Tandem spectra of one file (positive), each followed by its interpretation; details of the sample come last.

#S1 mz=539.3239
86.095/50.0 C5H12N+
87.098/4.8
103.053/3.0
120.080/61.1 C8H10N+
121.082/4.3
129.101/1.7
130.087/1.7
136.074/1.8
140.066/2.7
166.083/10.5 C7H10N4O+•
199.179/8.5 C11H23N2O+
227.174/2.2
233.164/100.0 C14H21N2O+
234.168/19.3
261.158/45.8 C15H21N2O2+
262.162/10.0
279.169/19.2 C15H23N2O3+
280.178/6.9 C18H22N3+
374.238/2.4
520.326/1.8
537.261/1.8
ID: Composition C30H43N4O5+; not identified further. Class: Polypeptides. It comes off at 4.2 min.

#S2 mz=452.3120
83.058/2.6
93.044/2.8 C5H5N2+
95.060/5.9 C5H7N2+
110.070/58.0 C5H8N3+
111.053/1.0
111.075/3.4
112.086/5.9 C5H10N3+
113.072/1.3
156.076/47.3 C6H10N3O2+
157.077/3.7
222.158/1.0
263.209/0.9
388.294/0.8
391.298/1.2
406.307/32.4
407.307/10.9
408.319/5.1 C23H42N3O3+ (CO2 lost)
409.321/2.0
410.326/0.9
434.303/1.7
450.292/0.8
452.311/100.0 C24H42N3O5+ precursor
ID: Likely formula C24H41N3O5 ([M+H]+, ion C24H42N3O5+). Class: Carboxylic acids and derivatives. It comes off at 4.3 min.
Ranked candidates for C24H41N3O5 [M+H]+: O=C(O)CCCCCCCCCCCCCCCCC(=O)NC(Cc1cnc[nH]1)C(=O)O (in silico) (12%); O=C(CCCCCCCC1OC1CCCCCCCCO)NC(Cc1cnc[nH]1)C(=O)O (in silico) (4%); something else (84%)

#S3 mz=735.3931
86.095/5.5 C5H12N+
120.079/13.5 C8H10N+
143.116/6.9 C7H15N2O+
171.113/17.5
180.101/5.5 C10H14NO2+
199.179/7.1 C11H23N2O+
201.122/35.1 C9H17N2O3+
213.158/6.8 C11H21N2O2+
225.158/6.4 C12H21N2O2+
229.117/46.4
230.122/6.5
257.161/6.0
270.179/45.5 C13H24N3O3+
279.171/10.1
344.144/100.0
345.149/13.8
383.267/13.8 C24H35N2O2+
388.254/6.2
429.233/12.6
457.226/15.2 C20H33N4O8+
551.318/5.8
604.305/5.9
ID: Likely formula C35H54N6O11 ([M+H]+, ion C35H55N6O11+). It comes off at 4.3 min.

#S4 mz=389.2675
93.068/12.4 C7H9+
135.115/11.7 C10H15+
145.101/27.5 C11H13+
157.101/26.1 C12H13+
159.115/20.5 C12H15+
173.130/20.4 C13H17+
185.131/16.0 C14H17+
197.133/23.8
198.134/11.5
199.145/12.1
211.147/15.0 C16H19+
241.154/11.7
252.186/12.8 C19H24+•
255.172/15.4 C18H23O+
259.170/22.3
335.235/12.5 C24H31O+ (3 H2O lost)
336.244/11.9 C24H32O+•
353.246/77.2 C24H33O2+ (2 H2O lost)
354.250/27.7
361.287/15.1
371.256/100.0 C24H35O3+ (H2O lost)
372.263/24.9 C24H36O3+•
ID: Composition C24H37O4+; not identified further. Class: Steroids and steroid derivatives. It comes off at 4.5 min.

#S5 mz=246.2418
70.066/4.2
88.075/12.4
102.091/5.3
106.085/14.7
123.041/2.1
131.082/1.5
140.000/1.4
184.203/2.5 C12H26N+ (C2H6O2 lost)
199.072/1.9
202.215/5.1 C12H28NO+ (C2H4O lost)
228.231/22.5 C14H30NO+ (H2O lost)
229.238/4.5
246.241/100.0 C14H32NO2+ precursor
ID: Composition C14H32NO2+; not identified further. It comes off at 4.5 min.

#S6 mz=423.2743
93.068/20.6
95.084/36.0 C7H11+
107.085/22.8 C8H11+
121.101/19.9 C9H13+
133.100/23.4 C10H13+
135.116/30.6 C10H15+
145.101/26.4
147.116/27.0 C11H15+
149.129/21.8
159.118/47.3
161.131/27.9 C12H17+
185.131/23.7 C14H17+
195.137/21.8 C12H19O2+
199.148/19.6
201.162/21.7 C15H21+
323.237/29.2
341.247/82.6 C23H33O2+ (CH6O4 lost)
342.253/24.4
351.233/42.1
369.241/30.2 C24H33O3+ (3 H2O lost)
405.261/100.0 C24H37O5+ (H2O lost)
406.267/25.6
ID: Likely formula C24H38O6 ([M+H]+, ion C24H39O6+). It comes off at 5.1 min.

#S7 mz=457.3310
95.085/48.5 C7H11+
105.069/47.2 C8H9+
107.084/61.2 C8H11+
119.084/71.3 C9H11+
121.100/74.2 C9H13+
133.100/85.4 C10H13+
145.100/57.4 C11H13+
147.116/97.2 C11H15+
149.131/47.3 C11H17+
159.115/79.7 C12H15+
161.131/82.9 C12H17+
163.147/65.0 C12H19+
171.115/56.2 C13H15+
173.132/80.5 C13H17+
175.147/100.0 C13H19+
185.131/49.2 C14H17+
187.147/92.2 C14H19+
189.163/97.4 C14H21+
201.163/53.4 C15H21+
203.178/49.6 C15H23+
227.178/46.6
233.152/58.1 C15H21O2+
ID: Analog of Platanic acid (CC(=O)C1CCC2(C(=O)O)CCC3(C)C(CCC4C5(C)CCC(O)C(C)(C)C5CCC43C)C12); mass difference -2.0157, -H2. So [M+H]+ of C29H44O4. Reads as two fewer hydrogens (one more ring or double bond). The scaffold is a hypothesis. It comes off at 5.3 min.

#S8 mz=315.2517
79.054/16.9 C6H7+
81.069/60.2 C6H9+
91.053/19.0 C7H7+
93.069/39.6 C7H9+
95.085/100.0 C7H11+
97.064/14.2 C6H9O+
105.069/18.5 C8H9+
107.084/33.2 C8H11+
109.100/57.2 C8H13+
119.085/20.3 C9H11+
121.100/38.2 C9H13+
123.116/21.5 C9H15+
131.084/13.4 C10H11+
135.115/35.3 C10H15+
145.100/16.0 C11H13+
147.115/25.4 C11H15+
149.131/17.7 C11H17+
155.106/14.1 C9H15O2+
161.131/24.3 C12H17+
173.132/13.5
261.220/16.2 C18H29O+ (3 H2O lost)
279.231/15.7 C18H31O2+ (2 H2O lost)
ID: Likely formula C18H34O4 ([M+H]+, ion C18H35O4+). It comes off at 5.5 min.
Ranked candidates for C18H34O4 [M+H]+: 18-hydroxy-(9,10)-epoxy-octadecanoate, O=C(O)CCCCCCCC1OC1CCCCCCCCO (11%); something else (89%)

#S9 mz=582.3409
128.049/4.0
146.059/100.0 C9H8NO+
147.062/6.3
174.054/47.3 C10H8NO2+
175.057/5.3
192.065/57.9 C10H10NO3+
193.067/8.9
295.243/1.6
337.256/2.0
355.266/4.8
356.272/1.4
ID: Likely formula C34H47NO7 ([M+H]+, ion C34H48NO7+). Class: Steroids and steroid derivatives. It comes off at 5.8 min.
Ranked candidates for C34H47NO7 [M+H]+: CC(CCC(=O)O)C1CCC2C3C(O)CC4CC(OC(=O)CC5C(=O)Nc6ccccc65)CCC4(C)C3CC(O)C12C (in silico) (17%); something else (83%)

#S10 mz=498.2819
71.086/2.7
85.100/3.3
88.039/6.8 C3H6NO2+
95.084/3.9
98.984/9.0 H4O4P+
111.116/2.9
155.009/18.6 C3H8O5P+
173.020/12.9 C3H10O6P+
185.135/2.6
239.235/10.8 C16H31O+
240.239/2.7
281.271/2.7
313.273/100.0 C19H37O3+
314.277/29.8
315.286/2.7
326.269/15.5
327.274/3.6
393.243/3.2
437.344/3.2
495.303/2.8
495.337/4.9
496.348/3.1
ID: Composition C22H45NO9P+; not identified further. Class: Glycerophospholipids. It comes off at 6.3 min.

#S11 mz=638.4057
91.053/2.5
106.063/5.1 C7H8N+
116.046/2.3
133.098/3.0
134.058/99.1 C8H8NO+
135.061/9.3
145.102/2.0
152.069/100.0 C8H10NO2+
153.073/8.3
178.165/2.1
188.150/2.2
199.146/3.1
203.143/2.0
204.083/2.3
205.157/5.7 C14H21O+
223.174/2.0
231.139/2.6
251.181/2.0
307.225/2.3
451.327/2.8
577.330/3.9
638.407/20.2 C38H56NO7+ precursor
ID: Likely formula C38H55NO7 ([M+H]+, ion C38H56NO7+). Class: Prenol lipids. It comes off at 6.5 min.
Ranked candidates for C38H55NO7 [M+H]+: CNc1ccccc1C(=O)OC1CC2(C)C(O)CC3(C)C(C(=O)CC4C5(C)CCC(O)C(C)(CO)C5CCC43C)C2CC1(C)C=O (44%); CNc1ccccc1C(=O)OC1CC2(C)C(O)CC3(C)C4(C)CCC5C(C)(CO)C(O)CCC5(C)C4CC4OC43C2CC1(C)C=O (18%); something else (38%)

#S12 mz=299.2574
67.054/23.0 C5H7+
69.068/19.5
79.052/17.8
81.069/86.6 C6H9+
83.085/43.3 C6H11+
91.054/19.8 C7H7+
93.069/57.8 C7H9+
95.084/100.0 C7H11+
97.064/17.7 C6H9O+
97.100/53.4 C7H13+
105.070/35.5 C8H9+
107.084/52.5 C8H11+
109.100/82.5 C8H13+
119.084/42.1 C9H11+
121.100/59.0 C9H13+
123.115/40.9 C9H15+
133.100/71.9 C10H13+
135.115/64.8 C10H15+
147.115/55.9 C11H15+
149.131/38.3 C11H17+
161.131/39.3 C12H17+
175.146/27.1
ID: Composition C18H35O3+; not identified further. It comes off at 6.6 min.

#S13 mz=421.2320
133.100/3.7 C10H13+
141.087/5.1 C6H14NaO2+
146.981/55.9 C2H5NaO4P+
159.115/3.6 C12H15+
203.042/10.7 C6H13NaO4P+
221.054/27.7 C6H15NaO5P+
321.143/63.1 C12H27NaO6P+
322.149/7.9
337.206/5.6
419.186/5.2
421.231/100.0 C18H39NaO7P+ precursor
ID: Likely formula C18H39O7P ([M+Na]+, ion C18H39NaO7P+). Class: Organic phosphoric acids and derivatives. It comes off at 6.7 min.
Ranked candidates for C18H39O7P [M+Na]+: Tri(butoxyethyl)phosphate, CCCCOCCOP(=O)(OCCOCCCC)OCCOCCCC (17%); something else (83%)

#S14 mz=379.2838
95.084/2.5
111.043/3.1
123.043/100.0 C7H7O2+
124.047/9.4
137.058/5.3 C8H9O2+
149.060/7.4
163.072/3.5
333.280/11.6
334.282/3.3
361.272/18.0 C23H37O3+ (H2O lost)
362.277/6.3
ID: Composition C23H39O4+; not identified further. It comes off at 7.0 min.

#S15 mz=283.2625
67.054/20.5 C5H7+
69.069/51.9 C5H9+
79.054/54.3 C6H7+
81.069/53.7 C6H9+
83.085/52.5 C6H11+
93.069/100.0 C7H9+
95.085/77.8 C7H11+
97.063/48.0 C6H9O+
97.100/74.5 C7H13+
107.084/86.3 C8H11+
109.100/56.8 C8H13+
111.079/25.5 C7H11O+
121.099/72.0 C9H13+
123.116/18.6 C9H15+
125.094/29.9 C8H13O+
135.116/96.2 C10H15+
139.111/34.7 C9H15O+
149.132/57.0 C11H17+
153.127/29.8 C10H17O+
163.147/47.3
177.162/20.7
247.242/22.4
ID: Likely formula C18H34O2 ([M+H]+, ion C18H35O2+). Class: Fatty Acyls. It comes off at 7.0 min.

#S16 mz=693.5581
81.069/4.2 C6H9+
128.953/4.2
308.295/4.6
309.299/4.1
326.306/13.6
327.311/7.1
534.527/9.3
535.531/4.2
552.535/100.0
553.538/41.5
554.544/12.4
ID: Lipid PE-Cer 35:0;O3 (C37H77N2O7P, [M+H]+); chains and positions are not fixed. It comes off at 7.3 min.

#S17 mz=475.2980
147.115/4.5 C11H15+
251.046/91.2
252.050/12.5
307.108/100.0 C16H20O4P+
308.115/15.1 C16H21O4P+•
309.115/8.6
363.173/74.9
364.176/25.9
419.237/6.8
420.262/4.6
473.206/3.9
ID: Likely formula C28H43O4P ([M+H]+, ion C28H44O4P+). Class: Organic phosphoric acids and derivatives. It comes off at 7.8 min.
Ranked candidates for C28H43O4P [M+H]+: bis(2,4-ditert-butylphenyl) hydrogen phosphate, CC(C)(C)c1ccc(OP(=O)(O)Oc2ccc(C(C)(C)C)cc2C(C)(C)C)c(C(C)(C)C)c1 (30%); bis(2,6-ditert-butylphenyl) hydrogen phosphate, CC(C)(C)c1cccc(C(C)(C)C)c1OP(=O)(O)Oc1c(C(C)(C)C)cccc1C(C)(C)C (7%); CC(C)(C)CC(C)(C)c1ccc(OP(=O)(O)Oc2ccc(C(C)(C)CC(C)(C)C)cc2)cc1 (4%); bis(3,5-ditert-butylphenyl) hydrogen phosphate, CC(C)(C)c1cc(OP(=O)(O)Oc2cc(C(C)(C)C)cc(C(C)(C)C)c2)cc(C(C)(C)C)c1 (3%); something else (56%)

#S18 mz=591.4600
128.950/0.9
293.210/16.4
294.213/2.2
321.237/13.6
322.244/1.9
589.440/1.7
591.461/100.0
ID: Unassigned. It comes off at 8.2 min.

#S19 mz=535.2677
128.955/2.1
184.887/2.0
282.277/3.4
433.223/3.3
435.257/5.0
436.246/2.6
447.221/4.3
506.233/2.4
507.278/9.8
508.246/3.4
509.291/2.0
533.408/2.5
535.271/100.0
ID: Unassigned. It comes off at 8.3 min.

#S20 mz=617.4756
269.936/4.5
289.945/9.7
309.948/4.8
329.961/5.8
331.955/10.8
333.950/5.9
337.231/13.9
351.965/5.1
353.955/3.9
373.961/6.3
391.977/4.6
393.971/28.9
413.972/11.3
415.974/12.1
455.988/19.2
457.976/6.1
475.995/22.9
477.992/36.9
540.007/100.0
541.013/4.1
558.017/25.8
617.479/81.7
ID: Not annotated. It comes off at 8.6 min.

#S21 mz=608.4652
104.106/17.9 C5H14NO+
166.061/3.4
184.073/100.0 C5H15NO4P+
184.886/3.7
185.078/9.1
200.950/12.0
252.870/3.4
258.107/4.6 C8H21NO6P+
425.397/9.2 C27H53O3+
590.463/7.4
591.449/5.8
608.462/46.4 C32H67NO7P+ precursor
ID: Level 3: LPC 24:0 | C32H66NO7P | [M+H]+. It comes off at 8.6 min.

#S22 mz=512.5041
102.090/2.9
184.888/4.8
228.231/7.9 C14H30NO+
256.263/92.6 C16H34NO+
257.264/13.5
274.275/4.8
283.262/100.0 C18H35O2+
284.267/19.4
285.268/5.6
311.293/9.1 C20H39O2+
512.503/83.9 C32H66NO3+ precursor
ID: Composition C32H66NO3+; not identified further. It comes off at 8.9 min.

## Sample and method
Species: Mus musculus
Instrument: maXis
Study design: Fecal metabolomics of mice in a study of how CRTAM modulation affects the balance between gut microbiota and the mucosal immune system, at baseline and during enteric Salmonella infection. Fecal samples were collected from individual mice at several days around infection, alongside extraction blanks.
Run details: method: C18 reverse phase, positive ESI, Bruker maXis Impact; treatment: Salmonella infection; material: feces; extract: 50% methanol; sex: male; health: healthy; time: day 10
Study: SEED - Mouse Fecal Samples
Keywords: mouse, fecal, CMI, SEED
